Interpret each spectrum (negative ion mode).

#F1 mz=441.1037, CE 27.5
111.009, 10000 (C5H3O3-); 85.030, 4290 (C4H5O2-); 83.014, 3049 (C4H3O2-); 193.051, 2061 (C10H9O4-); 134.037, 1820 (C8H6O2-•); 175.040, 1630 (C10H7O3-); 67.019, 1250 (C4H3O-); 129.019, 1200 (C5H5O4-); 160.017, 1130; 59.014, 980 (C2H3O2-); 187.025, 900 (C7H7O6-); 57.034, 630 (C3H5O-); 205.035, 580 (C7H9O7-); 99.045, 570 (C5H7O2-); 127.040, 510 (C6H7O3-); 161.045, 480 (C6H9O5-); 265.057, 480 (C9H13O9-); 55.019, 420 (C3H3O-)
Ion C19H21O12-, likely [M-H]- of C19H22O12; structure open. (p = 0.99).

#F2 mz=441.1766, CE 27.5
71.014, 10000 (C3H3O2-); 161.046, 7261 (C6H9O5-); 101.024, 5098 (C4H5O3-); 59.014, 4751 (C2H3O2-); 85.030, 4661 (C4H5O2-); 113.025, 4380 (C5H5O3-); 441.177, 4041 (precursor); 73.029, 3560 (C3H5O2-); 89.024, 1331 (C3H5O3-); 83.014, 1220 (C4H3O2-); 143.035, 1200 (C6H7O4-); 99.009, 1140 (C4H3O3-); 159.030, 1030 (C6H7O5-); 87.009, 810 (C3H3O3-); 133.066, 810 (C9H9O-); 205.071, 760 (C8H13O6-); 95.014, 680 (C5H3O2-); 103.040, 680 (C4H7O3-); 131.050, 500 (C9H7O-); 55.019, 470 (C3H3O-); 57.035, 450 (C3H5O-); 131.035, 440 (C5H7O4-)
Ion C21H29O10-, likely [M-H]- of C21H30O10; structure open. (p = 0.98).

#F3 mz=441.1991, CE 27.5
381.177, 10000 (C16H29O10-); 235.118, 4939; 101.025, 3511 (C4H5O3-); 59.014, 3081 (C2H3O2-); 71.014, 2991 (C3H3O2-); 169.014, 1770 (C7H5O5-); 85.030, 1760 (C4H5O2-); 113.024, 1689 (C5H5O3-); 73.029, 1639 (C3H5O2-); 83.014, 1210 (C4H3O2-); 161.046, 1190 (C6H9O5-); 382.181, 1130; 111.009, 690 (C5H3O3-); 68.927, 560; 297.831, 560; 220.014, 520
Ion C18H33O12-, likely [M+CH3COO]- of C16H30O10; structure open. (p = 0.92).
Ranked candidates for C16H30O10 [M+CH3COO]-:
  CC(C)COC1OC(COC2OC(C)C(O)C(O)C2O)C(O)C(O)C1O (in silico) 0.09
  CC1OC(OCC2OC(OC(C)(C)C)C(O)C(O)C2O)C(O)C(O)C1O 0.03
  CCC(C)OC1OC(COC2OC(C)C(O)C(O)C2O)C(O)C(O)C1O (in silico) 0.03
  other 0.85

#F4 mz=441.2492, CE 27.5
59.014, 10000 (C2H3O2-); 71.014, 560 (C3H3O2-)
Ion C23H37O8-, likely [M-H]- of C23H38O8; structure open. (p = 0.93).

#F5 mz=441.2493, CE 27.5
59.014, 10000 (C2H3O2-)
Ion C23H37O8-, likely [M-H]- of C23H38O8; structure open. (p = 0.93).

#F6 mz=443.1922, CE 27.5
443.192, 10000 (precursor); 59.014, 4509 (C2H3O2-); 71.014, 2930 (C3H3O2-); 101.024, 2080 (C4H5O3-); 89.024, 1949 (C3H5O3-); 85.030, 1050 (C4H5O2-); 113.025, 980 (C5H5O3-); 119.035, 800 (C4H7O4-); 73.029, 470 (C3H5O2-); 83.014, 390 (C4H3O2-); 95.014, 320 (C5H3O2-); 58.006, 190; 72.993, 190 (C2HO3-)
Ion C21H31O10-, likely [M-H]- of C21H32O10; structure open. (p = 0.98).
Ranked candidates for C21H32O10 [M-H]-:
  dihydrophaseic acid 4-O-glucoside, CC(C=CC1(O)C2(C)COC1(C)CC(OC1OC(CO)C(O)C(O)C1O)C2)=CC(=O)O 0.16
  other 0.84

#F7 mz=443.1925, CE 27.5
443.192, 10000 (precursor); 59.014, 4619 (C2H3O2-); 71.014, 3201 (C3H3O2-); 89.024, 2271 (C3H5O3-); 101.024, 2260 (C4H5O3-); 113.025, 1250 (C5H5O3-); 85.030, 1180 (C4H5O2-); 61.988, 1140; 119.035, 730 (C4H7O4-); 73.030, 670 (C3H5O2-); 83.014, 530 (C4H3O2-); 281.140, 320 (C15H21O5-); 55.019, 310 (C3H3O-); 161.046, 300 (C6H9O5-); 87.009, 290 (C3H3O3-); 72.993, 260 (C2HO3-); 99.009, 250 (C4H3O3-); 135.045, 230 (C8H7O2-); 57.034, 210 (C3H5O-); 95.014, 210 (C5H3O2-); 189.129, 210 (C13H17O-); 58.006, 200
Ion formula C21H31O10-; adduct and structure open. Class: Prenol lipids. (p = 1.00).

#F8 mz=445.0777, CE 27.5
285.040, 10000 (C15H9O6-); 151.004, 1040; 301.035, 930; 286.044, 860; 59.014, 520 (C2H3O2-); 300.028, 520; 257.045, 480 (C14H9O5-); 445.077, 480 (precursor); 255.030, 440; 271.025, 430; 107.014, 410
Ion C21H17O11-, likely [M-H]- of C21H18O11; structure open. Class: Flavonoids. (p = 0.99).

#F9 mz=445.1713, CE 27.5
59.014, 10000 (C2H3O2-); 71.014, 6172 (C3H3O2-); 89.024, 5742 (C3H5O3-); 101.024, 3889 (C4H5O3-); 119.035, 2881 (C4H7O4-); 119.050, 2510; 299.114, 2490; 113.024, 2280 (C5H5O3-); 85.030, 1949 (C4H5O2-); 153.092, 1750; 73.029, 1450 (C3H5O2-); 143.035, 1379; 205.072, 1300; 163.061, 1281; 161.045, 1250; 87.009, 1210 (C3H3O3-); 131.035, 1200 (C5H7O4-); 179.056, 1130; 138.068, 880; 61.988, 810; 205.123, 770; 103.040, 760
Level 3: C20H30O11 | [M-H]- | 2-(4-Methoxyphenyl)ethyl 6-O-alpha-L-arabinopyranosyl-beta-D-glucopyranoside or isomer | c1cc(CCOC2OC(COC3OCC(O)C(O)C3O)C(O)C(O)C2O)ccc1OC. Compound class: Organooxygen compounds. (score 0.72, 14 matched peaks).

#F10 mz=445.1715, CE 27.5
59.014, 10000 (C2H3O2-); 89.024, 5620 (C3H5O3-); 71.014, 4929 (C3H3O2-); 445.176, 4609 (precursor); 101.024, 3711 (C4H5O3-); 299.114, 2571 (C14H19O7-); 119.035, 2520 (C4H7O4-); 113.025, 2200 (C5H5O3-); 61.988, 1940; 85.030, 1790 (C4H5O2-); 87.009, 1639 (C3H3O3-); 73.029, 1610 (C3H5O2-); 205.072, 1470 (C8H13O6-); 163.061, 1400 (C6H11O5-); 143.035, 1230 (C6H7O4-); 119.051, 1080 (C8H7O-); 123.045, 1070 (C7H7O2-); 131.035, 990 (C5H7O4-); 179.056, 890 (C6H11O6-); 88.988, 820 (C2HO4-); 181.087, 780 (C10H13O3-); 103.040, 760 (C4H7O3-)
Ion formula C20H29O11-; adduct and structure open. (p = 1.00).

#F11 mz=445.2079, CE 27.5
59.014, 10000 (C2H3O2-); 71.014, 2561 (C3H3O2-); 161.046, 1840 (C6H9O5-); 223.134, 1500 (C13H19O3-); 101.024, 1290 (C4H5O3-); 85.030, 1060 (C4H5O2-); 113.025, 1060 (C5H5O3-); 73.029, 790 (C3H5O2-); 89.024, 470 (C3H5O3-); 205.123, 450 (C13H17O2-); 57.035, 410 (C3H5O-)
Ion formula C21H33O10-; adduct and structure open. Class: Prenol lipids. (p = 0.99).

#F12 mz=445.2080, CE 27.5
59.014, 10000 (C2H3O2-); 71.014, 4141 (C3H3O2-); 89.024, 3181 (C3H5O3-); 61.988, 3040; 113.025, 2529 (C5H5O3-); 101.024, 2480 (C4H5O3-); 161.045, 2209 (C6H9O5-); 122.037, 1910 (C7H6O2-•); 137.061, 1670 (C8H9O2-); 85.030, 1620 (C4H5O2-); 205.123, 1500 (C13H17O2-); 137.097, 1260 (C9H13O-); 73.029, 1180 (C3H5O2-); 385.187, 1170 (C19H29O8-); 119.035, 1150 (C4H7O4-); 179.056, 930 (C6H11O6-); 153.092, 780 (C9H13O2-); 143.035, 640 (C6H7O4-); 95.014, 490 (C5H3O2-)
Ion formula C21H33O10-; adduct and structure open. Class: Prenol lipids. (p = 0.99).

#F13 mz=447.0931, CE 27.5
447.093, 10000 (precursor); 255.030, 8252; 227.035, 6948 (C13H7O4-); 284.033, 6401 (C15H8O6-•); 285.040, 2710; 256.035, 1281; 228.039, 660
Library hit: Kaempferol-3-O-glucoside; C21H20O11; [M-H]-; O=c1c(OC2OC(CO)C(O)C(O)C2O)c(-c2ccc(O)cc2)oc2cc(O)cc(O)c12. Stereochemistry is not determined.

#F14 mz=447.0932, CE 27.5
447.093, 10000 (precursor); 255.030, 8569; 284.032, 7119 (C15H8O6-•); 227.035, 6758 (C13H7O4-); 285.039, 2510; 256.035, 1260; 59.014, 970; 228.039, 610
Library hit: Kaempferol-3-O-glucoside; C21H20O11; [M-H]-; O=c1c(OC2OC(CO)C(O)C(O)C2O)c(-c2ccc(O)cc2)oc2cc(O)cc(O)c12. Regioisomers cannot be ruled out by MS2. Class: Phenylpropanoids and polyketides > Flavonoids.

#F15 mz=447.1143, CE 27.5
447.114, 10000 (precursor); 168.006, 5981 (C7H4O5-•); 125.025, 5562 (C6H5O3-); 149.996, 3120; 124.017, 1550 (C6H4O3-•); 133.051, 1550 (C5H9O4-); 59.014, 1390 (C2H3O2-); 313.057, 1250 (C13H13O9-); 175.025, 1020 (C6H7O6-); 61.988, 960; 71.014, 960 (C3H3O2-); 89.024, 780 (C3H5O3-); 169.014, 780 (C7H5O5-); 123.009, 770; 137.025, 670 (C7H5O3-); 87.009, 550 (C3H3O3-); 113.024, 390 (C5H5O3-); 115.004, 340 (C4H3O4-); 151.003, 340; 69.035, 330 (C4H5O-); 179.035, 280 (C9H7O4-); 95.014, 250 (C5H3O2-)
Ion formula C18H23O13-; adduct and structure open. (p = 0.93).

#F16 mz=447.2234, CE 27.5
59.014, 10000 (C2H3O2-); 61.988, 3340; 71.014, 740 (C3H3O2-); 101.024, 560 (C4H5O3-); 387.203, 530 (C19H31O8-); 161.045, 510 (C6H9O5-); 89.024, 430 (C3H5O3-); 113.024, 400 (C5H5O3-)
Ion formula C21H35O10-; adduct and structure open. Class: Prenol lipids. (p = 1.00).

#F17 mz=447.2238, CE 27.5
59.014, 10000 (C2H3O2-); 387.202, 830 (C19H31O8-); 71.014, 550 (C3H3O2-); 161.046, 400 (C6H9O5-)
Ion formula C21H35O10-; adduct and structure open. Class: Prenol lipids. (p = 1.00).

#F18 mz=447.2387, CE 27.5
145.029, 10000 (C9H5O2-); 447.239, 5498 (precursor); 119.050, 4900 (C8H7O-); 163.040, 3701 (C9H7O3-); 301.202, 2070 (C16H29O5-); 117.035, 1980 (C8H5O-); 161.024, 1639 (C9H5O3-); 283.191, 900; 221.191, 840 (C15H25O-); 255.030, 580; 265.181, 580; 146.033, 520; 59.014, 510 (C2H3O2-); 135.045, 480 (C8H7O2-); 61.988, 420
Ion formula C25H35O7-; adduct and structure open. (p = 1.00).

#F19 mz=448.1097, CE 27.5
61.988, 10000; 59.014, 1520 (C2H3O2-); 71.014, 480 (C3H3O2-)
Precursor ion composition C17H22NO13-; no structure assigned.

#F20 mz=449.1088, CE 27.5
167.035, 10000 (C8H7O4-); 125.024, 3301 (C6H5O3-); 197.046, 2300 (C9H9O5-); 61.988, 2180; 329.067, 1639 (C17H13O7-); 81.035, 1220 (C5H5O-); 99.045, 1110 (C5H7O2-); 117.035, 1050 (C8H5O-); 59.014, 970 (C2H3O2-); 95.050, 690 (C6H7O-); 235.025, 600 (C11H7O6-); 287.079, 570; 123.045, 510 (C7H7O2-); 137.025, 420 (C7H5O3-); 168.038, 410; 369.100, 400 (C20H17O7-)
Ion formula C21H21O11-; adduct and structure open. (p = 1.00).

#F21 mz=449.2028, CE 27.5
59.014, 10000 (C2H3O2-); 407.192, 3459 (C18H31O10-); 89.024, 3101 (C3H5O3-); 71.014, 2859 (C3H3O2-); 101.024, 2620 (C4H5O3-); 73.029, 1530 (C3H5O2-); 113.025, 1250 (C5H5O3-); 119.035, 1210 (C4H7O4-); 205.072, 960 (C8H13O6-); 163.061, 900 (C6H11O5-); 85.030, 850 (C4H5O2-); 143.035, 780 (C6H7O4-); 179.056, 630 (C6H11O6-); 87.009, 590 (C3H3O3-); 131.035, 590 (C5H7O4-); 151.004, 550; 449.201, 460 (precursor); 161.046, 450 (C6H9O5-); 83.014, 440 (C4H3O2-); 103.040, 400 (C4H7O3-)
Ion C20H33O11-, likely [M-H]- of C20H34O11; structure open. (p = 0.78).

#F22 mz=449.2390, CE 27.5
59.014, 10000 (C2H3O2-); 259.061, 2010; 389.218, 1840 (C19H33O8-); 89.024, 1530 (C3H5O3-); 71.014, 1320 (C3H3O2-); 101.024, 1040 (C4H5O3-); 287.056, 990; 125.024, 850 (C6H5O3-); 61.988, 790; 119.035, 660 (C4H7O4-); 113.025, 600 (C5H5O3-); 179.056, 480 (C6H11O6-); 283.060, 400
Ion formula C21H37O10-; adduct and structure open. (p = 1.00).
Ranked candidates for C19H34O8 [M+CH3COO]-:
  7-Megastigmene-3,6,9-triol 9-glucoside, CC(C=CC1(O)C(C)CC(O)CC1(C)C)OC1OC(CO)C(O)C(O)C1O 0.09
  Rehmaionoside B, CC(O)C=CC1(O)C(C)(C)CCCC1(C)OC1OC(CO)C(O)C(O)C1O 0.04
  other 0.87

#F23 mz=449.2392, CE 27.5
59.014, 10000 (C2H3O2-); 89.024, 840 (C3H5O3-); 71.014, 700 (C3H3O2-)
Ion formula C21H37O10-; adduct and structure open. (p = 1.00).
Ranked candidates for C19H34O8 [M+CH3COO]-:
  7-Megastigmene-3,6,9-triol 9-glucoside, CC(C=CC1(O)C(C)CC(O)CC1(C)C)OC1OC(CO)C(O)C(O)C1O 0.09
  Rehmaionoside B, CC(O)C=CC1(O)C(C)(C)CCCC1(C)OC1OC(CO)C(O)C(O)C1O 0.04
  other 0.87

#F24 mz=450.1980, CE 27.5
61.988, 10000; 59.014, 630 (C2H3O2-)
The ion is best explained as C19H32NO11-.

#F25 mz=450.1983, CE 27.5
61.988, 10000; 59.014, 1600 (C2H3O2-); 89.024, 400 (C3H5O3-)
Level 4: C19H32NO11-.

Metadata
Source given for the study: Arundina graminifolia
Instrument: Q Exactive
Project: Reference metabolome of Arundina graminifolia, several tissues, redundant spectra removed
